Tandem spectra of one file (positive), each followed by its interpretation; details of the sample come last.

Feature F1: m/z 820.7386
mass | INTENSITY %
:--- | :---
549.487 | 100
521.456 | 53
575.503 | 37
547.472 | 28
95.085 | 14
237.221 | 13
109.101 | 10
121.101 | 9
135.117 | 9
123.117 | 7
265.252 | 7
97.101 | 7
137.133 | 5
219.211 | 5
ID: [M+NH4]+ of TG 48:2, C51H94O6 (rule-based lipid annotation). Observed at 70.5 min.
Assigned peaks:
95.085 C7H11+
97.101 C7H13+
109.101 C8H13+
121.101 C9H13+
123.117 C9H15+
135.117 C10H15+
137.133 C10H17+
219.211 C16H27+
237.221 C16H29O+
265.252 C18H33O+
521.456 C33H61O4+
547.472 C35H63O4+
549.487 C35H65O4+
575.503 C37H67O4+

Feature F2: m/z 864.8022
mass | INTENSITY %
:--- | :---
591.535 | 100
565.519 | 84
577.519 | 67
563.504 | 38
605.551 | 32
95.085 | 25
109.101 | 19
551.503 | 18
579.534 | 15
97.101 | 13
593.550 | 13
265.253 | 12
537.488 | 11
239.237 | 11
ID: [M+NH4]+ of TG 51:1, C54H102O6 (rule-based lipid annotation). Observed at 72.5 min.
Assigned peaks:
95.085 C7H11+
97.101 C7H13+
109.101 C8H13+
239.237 C16H31O+
265.253 C18H33O+
537.488 C34H65O4+
551.503 C35H67O4+
563.504 C36H67O4+
565.519 C36H69O4+
577.519 C37H69O4+
579.534 C37H71O4+
591.535 C38H71O4+
593.550 C38H73O4+
605.551 C39H73O4+

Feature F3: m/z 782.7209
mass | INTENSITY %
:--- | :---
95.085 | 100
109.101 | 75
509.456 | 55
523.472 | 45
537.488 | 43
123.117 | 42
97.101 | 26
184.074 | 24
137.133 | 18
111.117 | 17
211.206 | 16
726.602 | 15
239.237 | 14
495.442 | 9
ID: Level 3: TG 45:0 | C48H92O6 | [M+NH4]+. Observed at 70.8 min.
Assigned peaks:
95.085 C7H11+
97.101 C7H13+
109.101 C8H13+
111.117 C8H15+
123.117 C9H15+
137.133 C10H17+
211.206 C14H27O+
239.237 C16H31O+
495.442 C31H59O4+
509.456 C32H61O4+
523.472 C33H63O4+
537.488 C34H65O4+

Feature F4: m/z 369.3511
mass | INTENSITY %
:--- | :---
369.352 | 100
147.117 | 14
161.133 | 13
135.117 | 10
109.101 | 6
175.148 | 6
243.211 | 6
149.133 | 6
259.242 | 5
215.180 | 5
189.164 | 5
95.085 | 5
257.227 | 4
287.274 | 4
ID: Ion formula C27H45+; adduct and structure open. Observed at 73.6 min.
Assigned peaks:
95.085 C7H11+
109.101 C8H13+
135.117 C10H15+
147.117 C11H15+
149.133 C11H17+
161.133 C12H17+
175.148 C13H19+ (loss of C14H26)
189.164 C14H21+ (loss of C13H24)
215.180 C16H23+ (loss of C11H22)
243.211 C18H27+ (loss of C9H18)
257.227 C19H29+ (loss of C8H16)
259.242 C19H31+ (loss of C8H14)
287.274 C21H35+ (loss of C6H10)
369.352 C27H45+ (precursor)

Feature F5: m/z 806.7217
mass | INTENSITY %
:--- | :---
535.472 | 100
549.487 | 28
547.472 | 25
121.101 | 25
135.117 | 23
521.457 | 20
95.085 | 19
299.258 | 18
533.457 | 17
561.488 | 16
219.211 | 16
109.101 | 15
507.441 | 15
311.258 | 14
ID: [M+NH4]+ of TG 47:2, C50H92O6 (rule-based lipid annotation). Only the total of carbons and double bonds is known. Observed at 70.3 min.
Assigned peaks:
95.085 C7H11+
109.101 C8H13+
121.101 C9H13+
135.117 C10H15+
219.211 C16H27+
299.258 C18H35O3+
311.258 C19H35O3+
507.441 C32H59O4+
521.457 C33H61O4+
533.457 C34H61O4+
535.472 C34H63O4+
547.472 C35H63O4+
549.487 C35H65O4+
561.488 C36H65O4+

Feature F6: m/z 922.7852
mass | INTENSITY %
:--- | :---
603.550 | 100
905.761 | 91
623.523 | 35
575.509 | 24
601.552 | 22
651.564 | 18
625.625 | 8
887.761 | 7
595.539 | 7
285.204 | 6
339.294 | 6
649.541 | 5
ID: Ion formula C59H104NO6+; adduct and structure open. Observed at 70.8 min.
Assigned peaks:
601.552 C40H73O3+
603.550 C43H71O+
623.523 C38H71O6+
625.625 C44H81O+
649.541 C40H73O6+
905.761 C59H101O6+ (loss of NH3)

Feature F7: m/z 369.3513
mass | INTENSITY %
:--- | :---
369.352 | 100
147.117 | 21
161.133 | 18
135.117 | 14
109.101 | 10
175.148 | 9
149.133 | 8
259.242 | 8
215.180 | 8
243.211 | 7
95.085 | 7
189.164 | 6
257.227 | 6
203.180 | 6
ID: Ion formula C27H45+; adduct and structure open. Likely class: Steroids and steroid derivatives. Observed at 72.5 min.
Assigned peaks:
95.085 C7H11+
109.101 C8H13+
135.117 C10H15+
147.117 C11H15+
149.133 C11H17+
161.133 C12H17+
175.148 C13H19+ (loss of C14H26)
189.164 C14H21+ (loss of C13H24)
203.180 C15H23+ (loss of C12H22)
215.180 C16H23+ (loss of C11H22)
243.211 C18H27+ (loss of C9H18)
257.227 C19H29+ (loss of C8H16)
259.242 C19H31+ (loss of C8H14)
369.352 C27H45+ (precursor)

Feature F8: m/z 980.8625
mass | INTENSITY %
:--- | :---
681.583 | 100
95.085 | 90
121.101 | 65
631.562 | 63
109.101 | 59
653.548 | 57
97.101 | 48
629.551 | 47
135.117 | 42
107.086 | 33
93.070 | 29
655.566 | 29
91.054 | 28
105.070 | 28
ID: Ion formula C63H114NO6+; adduct and structure open. Observed at 72.6 min.
Assigned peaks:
91.054 C7H7+
93.070 C7H9+
95.085 C7H11+
97.101 C7H13+
105.070 C8H9+
107.086 C8H11+
109.101 C8H13+
121.101 C9H13+
135.117 C10H15+
629.551 C41H73O4+
631.562 C41H75O4+
653.548 C43H73O4+
655.566 C43H75O4+
681.583 C45H77O4+

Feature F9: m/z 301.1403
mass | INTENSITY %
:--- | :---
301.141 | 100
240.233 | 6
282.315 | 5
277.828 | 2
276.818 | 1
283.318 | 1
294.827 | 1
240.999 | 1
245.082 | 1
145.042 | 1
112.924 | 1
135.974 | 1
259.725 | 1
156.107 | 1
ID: Not annotated. Observed at 77.6 min.

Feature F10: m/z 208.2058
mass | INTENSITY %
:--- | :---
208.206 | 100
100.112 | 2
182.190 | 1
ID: Ion formula C14H26N+; adduct and structure open. Observed at 80.4 min.
Assigned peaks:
100.112 C6H14N+ (loss of C8H12)
182.190 C12H24N+ (loss of C2H2)
208.206 C14H26N+ (precursor)

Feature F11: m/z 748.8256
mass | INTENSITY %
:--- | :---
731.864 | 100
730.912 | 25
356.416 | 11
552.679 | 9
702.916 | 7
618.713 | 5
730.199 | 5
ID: No confident match or formula. Observed at 74.2 min.

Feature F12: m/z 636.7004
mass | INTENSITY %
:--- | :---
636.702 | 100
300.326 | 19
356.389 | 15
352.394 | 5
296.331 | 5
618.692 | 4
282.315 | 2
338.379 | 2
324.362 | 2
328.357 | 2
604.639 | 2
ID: Ion formula probably C43H90NO+. Observed at 71.5 min.
Assigned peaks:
282.315 C19H40N+
296.331 C20H42N+
300.326 C19H42NO+
324.362 C22H46N+
328.357 C21H46NO+
338.379 C23H48N+
352.394 C24H50N+
356.389 C23H50NO+
618.692 C43H88N+ (loss of H2O)
636.702 C43H90NO+ (precursor)

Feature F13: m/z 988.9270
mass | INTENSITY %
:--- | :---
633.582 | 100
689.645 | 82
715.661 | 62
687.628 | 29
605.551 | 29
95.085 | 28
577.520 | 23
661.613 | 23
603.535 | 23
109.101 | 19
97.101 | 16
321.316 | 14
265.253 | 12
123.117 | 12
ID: Level 3: TG 60:2 | C63H118O6 | [M+NH4]+. Observed at 74.4 min.
Assigned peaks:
95.085 C7H11+
97.101 C7H13+
109.101 C8H13+
123.117 C9H15+
265.253 C18H33O+
321.316 C22H41O+
577.520 C37H69O4+
603.535 C39H71O4+
605.551 C39H73O4+
633.582 C41H77O4+
661.613 C43H81O4+
687.628 C45H83O4+
689.645 C45H85O4+
715.661 C47H87O4+

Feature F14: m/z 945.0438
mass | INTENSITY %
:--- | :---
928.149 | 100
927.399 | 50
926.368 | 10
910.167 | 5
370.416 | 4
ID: Unassigned. Observed at 75.9 min.

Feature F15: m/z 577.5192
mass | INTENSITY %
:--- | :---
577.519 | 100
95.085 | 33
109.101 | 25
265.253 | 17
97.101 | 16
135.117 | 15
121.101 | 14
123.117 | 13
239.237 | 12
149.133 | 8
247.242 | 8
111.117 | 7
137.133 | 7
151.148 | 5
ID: Ion formula C37H69O4+; adduct and structure open. Likely class: Glycerolipids. Observed at 72.2 min.
Assigned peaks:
95.085 C7H11+
97.101 C7H13+
109.101 C8H13+
111.117 C8H15+
121.101 C9H13+
123.117 C9H15+
135.117 C10H15+
137.133 C10H17+
149.133 C11H17+
151.148 C11H19+
239.237 C16H31O+
247.242 C18H31+
265.253 C18H33O+
577.519 C37H69O4+ (precursor)

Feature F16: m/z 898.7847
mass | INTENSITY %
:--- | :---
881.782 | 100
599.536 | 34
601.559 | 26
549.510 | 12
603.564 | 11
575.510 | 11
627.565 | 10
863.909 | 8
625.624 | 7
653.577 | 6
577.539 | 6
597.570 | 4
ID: Ion formula C57H104NO6+; adduct and structure open. Observed at 71.1 min.
Assigned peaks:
601.559 C40H73O3+
881.782 C57H103NO5+•

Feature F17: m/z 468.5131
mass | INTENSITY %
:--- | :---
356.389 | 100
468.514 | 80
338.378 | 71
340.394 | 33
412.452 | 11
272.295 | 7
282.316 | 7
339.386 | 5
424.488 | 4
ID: Ion C31H66NO+, likely [M]+ of C31H66NO; structure open. Observed at 70.9 min.
Assigned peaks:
272.295 C17H38NO+ (loss of C14H28)
282.316 C19H40N+ (loss of C12H26O)
338.378 C23H48N+ (loss of C8H18O)
340.394 C23H50N+ (loss of C8H16O)
356.389 C23H50NO+ (loss of C8H16)
412.452 C27H58NO+ (loss of C4H8)
424.488 C29H62N+ (loss of C2H4O)
468.514 C31H66NO+ (precursor)

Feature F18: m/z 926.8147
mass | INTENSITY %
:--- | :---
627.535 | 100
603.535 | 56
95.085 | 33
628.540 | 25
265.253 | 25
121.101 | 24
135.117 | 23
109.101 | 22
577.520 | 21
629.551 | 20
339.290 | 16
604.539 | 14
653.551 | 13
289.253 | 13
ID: Lipid: TG 56:5 (C59H104O6, [M+NH4]+). Observed at 71.7 min.
Assigned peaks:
95.085 C7H11+
109.101 C8H13+
121.101 C9H13+
135.117 C10H15+
265.253 C18H33O+
289.253 C20H33O+
339.290 C21H39O3+
577.520 C37H69O4+
603.535 C39H71O4+
627.535 C41H71O4+
629.551 C41H73O4+
653.551 C43H73O4+

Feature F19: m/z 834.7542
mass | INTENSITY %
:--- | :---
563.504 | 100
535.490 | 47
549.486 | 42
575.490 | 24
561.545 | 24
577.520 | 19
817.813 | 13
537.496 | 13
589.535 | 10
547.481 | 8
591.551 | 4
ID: Ion formula C52H100NO6+; adduct and structure open. Likely class: Glycerolipids. Observed at 71.0 min.
Assigned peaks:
549.486 C35H65O4+
563.504 C36H67O4+
575.490 C36H65NO4+•
577.520 C37H69O4+

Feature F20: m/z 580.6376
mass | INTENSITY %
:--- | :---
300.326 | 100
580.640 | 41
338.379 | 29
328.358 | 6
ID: Ion formula probably C39H82NO+. Likely class: Organonitrogen compounds. Observed at 74.2 min.
Assigned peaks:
300.326 C19H42NO+
328.358 C21H46NO+
338.379 C23H48N+
580.640 C39H82NO+ (precursor)

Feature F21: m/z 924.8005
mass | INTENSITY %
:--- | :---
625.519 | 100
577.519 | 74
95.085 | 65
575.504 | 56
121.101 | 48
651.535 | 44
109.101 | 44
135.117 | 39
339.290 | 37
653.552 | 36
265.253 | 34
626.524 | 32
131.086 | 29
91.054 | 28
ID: [M+NH4]+ of TG 56:6, C59H102O6 (rule-based lipid annotation). Observed at 71.2 min.
Assigned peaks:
91.054 C7H7+
95.085 C7H11+
109.101 C8H13+
121.101 C9H13+
131.086 C10H11+
135.117 C10H15+
265.253 C18H33O+
339.290 C21H39O3+
575.504 C37H67O4+
577.519 C37H69O4+
625.519 C41H69O4+
651.535 C43H71O4+
653.552 C43H73O4+

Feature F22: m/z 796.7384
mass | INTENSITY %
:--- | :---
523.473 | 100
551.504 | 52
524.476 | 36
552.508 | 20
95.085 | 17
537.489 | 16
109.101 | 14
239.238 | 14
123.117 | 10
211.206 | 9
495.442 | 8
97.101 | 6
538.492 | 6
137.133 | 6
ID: [M+NH4]+ of TG 46:0, C49H94O6 (rule-based lipid annotation). Only the total of carbons and double bonds is known. Observed at 71.3 min.
Assigned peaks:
95.085 C7H11+
97.101 C7H13+
109.101 C8H13+
123.117 C9H15+
137.133 C10H17+
211.206 C14H27O+
239.238 C16H31O+
495.442 C31H59O4+
523.473 C33H63O4+
537.489 C34H65O4+
551.504 C35H67O4+

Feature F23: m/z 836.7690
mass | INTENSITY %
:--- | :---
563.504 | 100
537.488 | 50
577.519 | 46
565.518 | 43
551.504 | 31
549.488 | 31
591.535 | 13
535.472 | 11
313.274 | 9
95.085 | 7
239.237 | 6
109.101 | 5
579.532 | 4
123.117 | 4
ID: [M+NH4]+ of TG 49:1, C52H98O6 (rule-based lipid annotation). Observed at 71.8 min.
Assigned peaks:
95.085 C7H11+
109.101 C8H13+
123.117 C9H15+
239.237 C16H31O+
313.274 C19H37O3+
535.472 C34H63O4+
537.488 C34H65O4+
549.488 C35H65O4+
551.504 C35H67O4+
563.504 C36H67O4+
565.518 C36H69O4+
577.519 C37H69O4+
579.532 C37H71O4+
591.535 C38H71O4+

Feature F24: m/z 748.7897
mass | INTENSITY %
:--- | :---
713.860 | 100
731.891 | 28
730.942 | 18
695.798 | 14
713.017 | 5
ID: Not annotated. Observed at 71.3 min.

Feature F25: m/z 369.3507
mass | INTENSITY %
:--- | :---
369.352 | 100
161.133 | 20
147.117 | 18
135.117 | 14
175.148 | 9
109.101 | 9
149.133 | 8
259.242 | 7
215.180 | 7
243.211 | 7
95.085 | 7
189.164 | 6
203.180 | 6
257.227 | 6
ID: Ion formula C27H45+; adduct and structure open. Likely class: Steroids and steroid derivatives. Observed at 74.8 min.
Assigned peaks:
95.085 C7H11+
109.101 C8H13+
135.117 C10H15+
147.117 C11H15+
149.133 C11H17+
161.133 C12H17+
175.148 C13H19+ (loss of C14H26)
189.164 C14H21+ (loss of C13H24)
203.180 C15H23+ (loss of C12H22)
215.180 C16H23+ (loss of C11H22)
243.211 C18H27+ (loss of C9H18)
257.227 C19H29+ (loss of C8H16)
259.242 C19H31+ (loss of C8H14)
369.352 C27H45+ (precursor)

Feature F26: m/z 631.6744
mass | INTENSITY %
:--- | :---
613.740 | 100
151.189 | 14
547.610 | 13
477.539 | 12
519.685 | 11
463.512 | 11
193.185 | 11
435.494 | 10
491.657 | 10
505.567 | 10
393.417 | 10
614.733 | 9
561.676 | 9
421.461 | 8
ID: No annotation. Observed at 71.2 min.

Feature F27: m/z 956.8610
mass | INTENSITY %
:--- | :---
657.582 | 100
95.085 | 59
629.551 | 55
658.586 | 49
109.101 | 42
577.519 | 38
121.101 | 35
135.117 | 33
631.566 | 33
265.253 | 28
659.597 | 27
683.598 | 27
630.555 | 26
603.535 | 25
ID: Lipid: TG 58:4 (C61H110O6, [M+NH4]+). Observed at 72.9 min.
Assigned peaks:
95.085 C7H11+
109.101 C8H13+
121.101 C9H13+
135.117 C10H15+
265.253 C18H33O+
577.519 C37H69O4+
603.535 C39H71O4+
629.551 C41H73O4+
631.566 C41H75O4+
657.582 C43H77O4+
659.597 C43H79O4+
683.598 C45H79O4+

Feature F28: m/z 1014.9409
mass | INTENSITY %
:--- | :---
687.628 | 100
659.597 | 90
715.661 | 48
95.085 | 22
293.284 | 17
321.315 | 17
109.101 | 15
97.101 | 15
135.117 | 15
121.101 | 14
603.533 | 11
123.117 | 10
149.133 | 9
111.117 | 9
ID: Lipid: TG 62:3 (C65H120O6, [M+NH4]+). Observed at 74.4 min.
Assigned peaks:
95.085 C7H11+
97.101 C7H13+
109.101 C8H13+
111.117 C8H15+
121.101 C9H13+
123.117 C9H15+
135.117 C10H15+
149.133 C11H17+
293.284 C20H37O+
321.315 C22H41O+
603.533 C39H71O4+
659.597 C43H79O4+
687.628 C45H83O4+
715.661 C47H87O4+

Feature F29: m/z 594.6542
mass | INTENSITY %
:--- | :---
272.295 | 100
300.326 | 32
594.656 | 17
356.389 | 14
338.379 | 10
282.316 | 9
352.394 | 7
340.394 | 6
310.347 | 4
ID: Ion formula C40H84NO+; adduct and structure open. Likely class: Organonitrogen compounds. Observed at 74.1 min.
Assigned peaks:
272.295 C17H38NO+
282.316 C19H40N+
300.326 C19H42NO+
310.347 C21H44N+
338.379 C23H48N+
340.394 C23H50N+
352.394 C24H50N+
356.389 C23H50NO+
594.656 C40H84NO+ (precursor)

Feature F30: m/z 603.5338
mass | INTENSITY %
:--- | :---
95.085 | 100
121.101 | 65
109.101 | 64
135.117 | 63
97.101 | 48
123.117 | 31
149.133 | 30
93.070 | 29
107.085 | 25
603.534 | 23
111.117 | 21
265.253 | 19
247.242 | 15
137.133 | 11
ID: Ion C39H71O4+, likely [M+H-H2O]+ of C39H72O5; structure open. Likely class: Glycerolipids. Observed at 72.2 min.
Assigned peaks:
93.070 C7H9+
95.085 C7H11+
97.101 C7H13+
107.085 C8H11+
109.101 C8H13+
111.117 C8H15+
121.101 C9H13+
123.117 C9H15+
135.117 C10H15+
137.133 C10H17+
149.133 C11H17+
247.242 C18H31+
265.253 C18H33O+
603.534 C39H71O4+ (precursor)

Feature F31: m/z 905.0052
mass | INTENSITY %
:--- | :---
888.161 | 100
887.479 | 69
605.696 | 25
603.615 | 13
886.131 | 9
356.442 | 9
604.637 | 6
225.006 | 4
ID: No confident match or formula. Observed at 75.4 min.

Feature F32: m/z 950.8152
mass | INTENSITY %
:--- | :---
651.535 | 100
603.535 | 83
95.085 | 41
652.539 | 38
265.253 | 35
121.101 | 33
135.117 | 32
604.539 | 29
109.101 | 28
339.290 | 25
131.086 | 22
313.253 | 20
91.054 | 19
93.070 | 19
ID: Lipid: TG 58:7 (C61H104O6, [M+NH4]+). Observed at 71.3 min.
Assigned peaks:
91.054 C7H7+
93.070 C7H9+
95.085 C7H11+
109.101 C8H13+
121.101 C9H13+
131.086 C10H11+
135.117 C10H15+
265.253 C18H33O+
313.253 C22H33O+
339.290 C21H39O3+
603.535 C39H71O4+
651.535 C43H71O4+

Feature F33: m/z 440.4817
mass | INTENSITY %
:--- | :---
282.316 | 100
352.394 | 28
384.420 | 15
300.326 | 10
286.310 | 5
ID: Ion formula C29H62NO+; adduct and structure open. Observed at 70.2 min.
Assigned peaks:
282.316 C19H40N+ (loss of C10H22O)
286.310 C18H40NO+ (loss of C11H22)
300.326 C19H42NO+ (loss of C10H20)
352.394 C24H50N+ (loss of C5H12O)
384.420 C25H54NO+ (loss of C4H8)

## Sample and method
Organism or sample type: Homo sapiens
Acquired on: LTQ Orbitrap Velos
Treatment: mock infection
Extract: MPLEx chloroform phase (lipids)
Method: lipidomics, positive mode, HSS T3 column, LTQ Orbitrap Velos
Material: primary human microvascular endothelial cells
Time: 48 h
Study: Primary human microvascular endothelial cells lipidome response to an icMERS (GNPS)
Keywords: omics, lipidomics, MERS-CoV
